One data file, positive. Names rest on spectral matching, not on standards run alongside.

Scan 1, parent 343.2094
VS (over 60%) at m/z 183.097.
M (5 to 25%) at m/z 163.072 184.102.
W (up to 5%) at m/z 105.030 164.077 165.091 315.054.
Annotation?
The ion is C16H32NaO6+. Retention 1.5 min.
Peaks: 183.097 = C8H16NaO3+

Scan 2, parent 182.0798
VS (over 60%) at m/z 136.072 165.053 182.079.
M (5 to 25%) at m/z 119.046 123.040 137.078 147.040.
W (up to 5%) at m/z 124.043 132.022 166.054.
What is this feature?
Level 2: Tyrosine | C9H11NO3 | [M+H]+ | NC(Cc1ccc(O)cc1)C(=O)O. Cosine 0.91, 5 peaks. Retention 0.4 min.
Peaks: 165.053 = C9H9O3+ loss of NH3; 182.079 = precursor

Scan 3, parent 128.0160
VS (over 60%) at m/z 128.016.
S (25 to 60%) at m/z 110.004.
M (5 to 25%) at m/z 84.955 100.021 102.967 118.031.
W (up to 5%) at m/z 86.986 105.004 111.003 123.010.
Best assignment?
Ion C5H6NOS+, likely [M+H]+ of C5H5NOS; structure open. Retention 0.2 min.
Peaks: 100.021 = C4H6NS+ loss of CO; 110.004 = C5H4NS+ loss of H2O; 128.016 = precursor
Candidates for C5H5NOS [M+H]+, with the chance of each: Pyrithione, On1ccccc1=S, p=0.25; 3-sulfanyl-1H-pyridin-2-one, O=c1[nH]cccc1S, p=0.10; 5-sulfanyl-1H-pyridin-2-one, O=c1ccc(S)c[nH]1, p=0.10; 3-hydroxy-1H-pyridine-2-thione, Oc1ccc[nH]c1=S, p=0.05; 3-hydroxy-1H-pyridine-4-thione, Oc1c[nH]ccc1=S, p=0.03; other, p=0.47

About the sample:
Organism or sample type: Homo sapiens
MS platform: maXis
Study design: Pilot drug metabolism study in healthy human volunteers who received drugs used for CYP phenotype measurement. Urine, fecal and skin samples were collected and analysed by LC-MS, with blood samples at timed points after dosing.
This injection: clinical group: healthy; material: skin
Dataset: DrugMetabolism
Tags: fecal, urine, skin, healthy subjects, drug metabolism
